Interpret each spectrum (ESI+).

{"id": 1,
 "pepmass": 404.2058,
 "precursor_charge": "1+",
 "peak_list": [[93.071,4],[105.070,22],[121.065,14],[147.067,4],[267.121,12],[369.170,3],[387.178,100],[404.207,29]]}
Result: C22H30NO6+; most likely C22H26O6 as [M+NH4]+. No structure assigned. Estimated probability 0.99. RT 0.5 min.
Possible structures for C22H26O6 [M+NH4]+ (probability): Cc1ccc(C2OC3COC(c4ccc(C)cc4)OC3C(C(O)CO)O2)cc1 0.47; Cc1cccc(C2OC3COC(c4cccc(C)c4)OC3C(C(O)CO)O2)c1 0.06; Cc1ccccc1C1OC2COC(c3ccccc3C)OC2C(C(O)CO)O1 0.05; Cc1ccc(C2OCC(C3OC(c4ccc(C)cc4)OC3C(O)CO)O2)cc1 0.04; something else 0.38
Peak formulas, by exact mass: 105.070: C8H9+; 121.065: C8H9O+; 387.178: C22H27O6+; 404.207: precursor

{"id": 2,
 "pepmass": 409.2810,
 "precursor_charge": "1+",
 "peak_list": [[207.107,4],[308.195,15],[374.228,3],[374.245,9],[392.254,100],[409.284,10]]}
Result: Best ion formula, uncertain: C21H37N4O4+. Estimated probability 0.89. RT 0.8 min.
Peak formulas, by exact mass: 308.195: C16H26N3O3+; 374.245: C21H32N3O3+; 392.254: C21H34N3O4+; 409.284: precursor

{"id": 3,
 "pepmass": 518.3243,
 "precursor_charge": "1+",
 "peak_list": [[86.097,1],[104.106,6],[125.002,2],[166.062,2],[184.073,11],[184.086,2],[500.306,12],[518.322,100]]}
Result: lysophosphatidylcholine; LPC 18:3; C26H48NO7P; [M+H]+. The chain is known only by its carbons and double bonds. RT 1.1 min.
Peak formulas, by exact mass: 86.097: C5H12N+; 104.106: C5H14NO+; 166.062: C9H10O3+•; 184.073: C5H15NO4P+; 518.322: precursor

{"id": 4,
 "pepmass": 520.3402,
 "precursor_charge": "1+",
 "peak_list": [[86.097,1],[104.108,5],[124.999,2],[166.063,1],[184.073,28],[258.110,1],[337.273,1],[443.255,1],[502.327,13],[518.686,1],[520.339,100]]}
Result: LPC 18:2, C26H50NO7P, [M+H]+; lysophosphatidylcholine by its class-specific fragments. RT 1.3 min.
Peak formulas, by exact mass: 86.097: C5H12N+; 104.108: C5H14NO+; 124.999: C2H6O4P+; 184.073: C5H15NO4P+; 502.327: C26H49NO6P+; 520.339: precursor

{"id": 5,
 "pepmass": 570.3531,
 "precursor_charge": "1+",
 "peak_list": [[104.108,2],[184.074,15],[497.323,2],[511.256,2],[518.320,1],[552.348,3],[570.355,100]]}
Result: lysophosphatidylcholine; LPC 22:5; C30H52NO7P; [M+H]+. Double-bond position and branching are not determined. RT 1.5 min.
Peak formulas, by exact mass: 104.108: C5H14NO+; 184.074: C5H15NO4P+; 552.348: C30H51NO6P+; 570.355: precursor

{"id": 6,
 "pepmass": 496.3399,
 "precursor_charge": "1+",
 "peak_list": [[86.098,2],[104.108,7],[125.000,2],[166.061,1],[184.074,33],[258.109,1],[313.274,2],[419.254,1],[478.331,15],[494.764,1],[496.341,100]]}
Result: lysophosphatidylcholine; LPC 16:0; C24H50NO7P; [M+H]+. RT 1.6 min.
Peak formulas, by exact mass: 104.108: C5H14NO+; 125.000: C2H6O4P+; 184.074: C5H15NO4P+; 313.274: C19H37O3+; 478.331: C24H49NO6P+; 496.341: precursor

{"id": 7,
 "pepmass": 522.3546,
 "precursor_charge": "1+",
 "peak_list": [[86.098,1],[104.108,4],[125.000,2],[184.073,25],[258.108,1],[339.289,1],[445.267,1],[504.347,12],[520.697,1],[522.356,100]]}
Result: [M+H]+ of LPC 18:1, C26H52NO7P (rule-based lipid annotation). Double-bond position and branching are not determined. RT 1.8 min.
Peak formulas, by exact mass: 104.108: C5H14NO+; 125.000: C2H6O4P+; 184.073: C5H15NO4P+; 339.289: C21H39O3+; 504.347: C26H51NO6P+; 522.356: precursor

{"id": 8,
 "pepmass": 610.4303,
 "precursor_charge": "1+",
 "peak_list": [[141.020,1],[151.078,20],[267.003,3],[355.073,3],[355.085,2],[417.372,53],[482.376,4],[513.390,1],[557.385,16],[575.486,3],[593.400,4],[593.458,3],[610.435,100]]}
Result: C34H60NO8+; most likely C34H56O8 as [M+NH4]+. No structure assigned. Likely class: Prenol lipids. Estimated probability 0.98. RT 2.9 min.
Possible structures for C34H56O8 [M+NH4]+ (probability): Cc1c(OC2OC(C(=O)O)C(O)C(O)C2O)cc2c(c1C)OC(C)(CCCC(C)CCCC(C)CCCC(C)C)CC2 (in silico) 0.19; something else 0.81
Peak formulas, by exact mass: 417.372: C28H49O2+; 557.385: C34H53O6+; 610.435: precursor

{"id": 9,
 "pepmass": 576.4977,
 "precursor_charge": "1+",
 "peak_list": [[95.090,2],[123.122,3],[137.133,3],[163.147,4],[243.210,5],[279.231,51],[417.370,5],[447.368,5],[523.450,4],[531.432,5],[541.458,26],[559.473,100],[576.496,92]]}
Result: C36H66NO4+; most likely C36H62O4 as [M+NH4]+. No structure assigned. Likely class: Fatty Acyls. Estimated probability 0.97. RT 4.0 min.
Peak formulas, by exact mass: 243.210: C18H27+; 279.231: C18H31O2+; 559.473: C36H63O4+; 576.496: precursor

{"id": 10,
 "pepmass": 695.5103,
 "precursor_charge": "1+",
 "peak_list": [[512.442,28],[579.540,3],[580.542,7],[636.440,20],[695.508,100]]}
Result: [M+Na]+ of SM 32:2;O2, C37H73N2O6P. Estimated probability 0.96. RT 4.5 min.
Peak formulas, by exact mass: 636.440: C34H64NNaO6P+; 695.508: precursor

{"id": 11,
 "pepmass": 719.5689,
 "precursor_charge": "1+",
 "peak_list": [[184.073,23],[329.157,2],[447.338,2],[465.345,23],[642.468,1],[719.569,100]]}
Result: C39H80N2O7P+; most likely C39H79N2O7P as [M+H]+. No structure assigned. Estimated probability 0.90. RT 4.9 min.
Peak formulas, by exact mass: 184.073: C5H15NO4P+; 447.338: C23H48N2O4P+; 465.345: C23H50N2O5P+; 719.569: precursor

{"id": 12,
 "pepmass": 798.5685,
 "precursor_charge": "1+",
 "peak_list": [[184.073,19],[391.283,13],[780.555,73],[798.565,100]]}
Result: C44H81NO9P+; most likely C44H80NO9P as [M+H]+. No structure assigned. Likely class: Glycerophospholipids. Estimated probability 0.91. RT 4.9 min.
Peak formulas, by exact mass: 184.073: C5H15NO4P+; 391.283: C24H39O4+; 780.555: C44H79NO8P+; 798.565: precursor

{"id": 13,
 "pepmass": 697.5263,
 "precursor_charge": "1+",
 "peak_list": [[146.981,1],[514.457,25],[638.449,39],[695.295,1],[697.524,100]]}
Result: [M+Na]+ of SM 32:1;O2, C37H75N2O6P. Estimated probability 0.96. RT 5.1 min.
Peak formulas, by exact mass: 638.449: C34H66NNaO6P+; 697.524: precursor

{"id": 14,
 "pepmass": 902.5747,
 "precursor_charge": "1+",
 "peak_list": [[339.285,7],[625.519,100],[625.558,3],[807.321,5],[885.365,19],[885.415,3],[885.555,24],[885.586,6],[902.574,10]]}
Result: Level 3: PI 38:5 | C47H81O13P | [M+NH4]+. Sum composition; the individual chains are not resolved. RT 5.3 min.
Peak formulas, by exact mass: 885.555: C47H82O13P+; 902.574: precursor

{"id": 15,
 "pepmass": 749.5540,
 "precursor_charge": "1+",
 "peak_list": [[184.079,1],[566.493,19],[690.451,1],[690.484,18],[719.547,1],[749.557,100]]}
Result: C41H79N2NaO6P+; most likely C41H79N2O6P as [M+Na]+. No structure assigned. Likely class: Sphingolipids. Estimated probability 0.99. RT 5.5 min.
Peak formulas, by exact mass: 690.484: C38H70NNaO6P+; 749.557: precursor

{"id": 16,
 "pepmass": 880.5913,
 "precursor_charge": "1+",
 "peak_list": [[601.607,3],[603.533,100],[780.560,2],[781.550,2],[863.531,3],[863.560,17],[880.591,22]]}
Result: phosphatidylinositol; PI 36:2; C45H83O13P; [M+NH4]+. Only the total of carbons and double bonds is known. RT 5.7 min.
Peak formulas, by exact mass: 603.533: C39H71O4+; 863.560: C45H84O13P+; 880.591: precursor

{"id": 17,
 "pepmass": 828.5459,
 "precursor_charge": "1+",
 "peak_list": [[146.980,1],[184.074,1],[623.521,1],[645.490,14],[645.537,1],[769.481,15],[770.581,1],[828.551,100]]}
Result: C46H80NNaO8P+; most likely C46H80NO8P as [M+Na]+. No structure assigned. Likely class: Glycerophospholipids. Estimated probability 0.91. RT 5.9 min.
Peak formulas, by exact mass: 769.481: C43H71NaO8P+; 828.551: precursor

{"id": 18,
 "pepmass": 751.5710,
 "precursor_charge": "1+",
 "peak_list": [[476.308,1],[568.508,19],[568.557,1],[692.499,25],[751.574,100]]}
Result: [M+Na]+ of SM 36:2;O2, C41H81N2O6P. Estimated probability 0.97. RT 6.1 min.
Peak formulas, by exact mass: 692.499: C38H72NNaO6P+; 751.574: precursor

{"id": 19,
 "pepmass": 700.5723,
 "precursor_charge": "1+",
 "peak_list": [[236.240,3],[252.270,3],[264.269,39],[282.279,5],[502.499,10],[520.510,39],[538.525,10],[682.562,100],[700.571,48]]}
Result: Fragments are those of a hexosylceramide. Mass fits HexCer 18:1;O2/16:0, C40H77NO8, as [M+H]+. RT 6.1 min.
Peak formulas, by exact mass: 264.269: C18H34N+; 282.279: C18H36NO+; 502.499: C34H64NO+; 520.510: C34H66NO2+; 682.562: C40H76NO7+; 700.571: precursor

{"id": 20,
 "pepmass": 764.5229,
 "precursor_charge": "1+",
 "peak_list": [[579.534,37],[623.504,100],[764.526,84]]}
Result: Composition C43H75NO8P+; not identified further. Likely class: Glycerophospholipids. Estimated probability 0.98. RT 6.2 min.
Peak formulas, by exact mass: 579.534: C37H71O4+; 623.504: C41H67O4+; 764.526: precursor

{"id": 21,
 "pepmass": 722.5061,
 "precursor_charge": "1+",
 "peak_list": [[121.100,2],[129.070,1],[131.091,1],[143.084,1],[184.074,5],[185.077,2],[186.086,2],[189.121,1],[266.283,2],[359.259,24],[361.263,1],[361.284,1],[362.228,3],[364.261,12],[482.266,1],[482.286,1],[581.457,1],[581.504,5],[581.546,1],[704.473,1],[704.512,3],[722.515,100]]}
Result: Composition C41H73NO7P+; not identified further. Likely class: Glycerophospholipids. Estimated probability 1.00. RT 6.3 min.
Peak formulas, by exact mass: 184.074: C5H15NO4P+; 359.259: C23H35O3+; 364.261: C18H39NO4P+; 581.504: C36H70O3P+; 722.515: precursor

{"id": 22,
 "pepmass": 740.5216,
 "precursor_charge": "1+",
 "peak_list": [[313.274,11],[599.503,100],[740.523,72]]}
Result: Composition C41H75NO8P+; not identified further. Likely class: Glycerophospholipids. Estimated probability 1.00. RT 6.4 min.
Peak formulas, by exact mass: 313.274: C19H37O3+; 599.503: C39H67O4+; 740.523: precursor

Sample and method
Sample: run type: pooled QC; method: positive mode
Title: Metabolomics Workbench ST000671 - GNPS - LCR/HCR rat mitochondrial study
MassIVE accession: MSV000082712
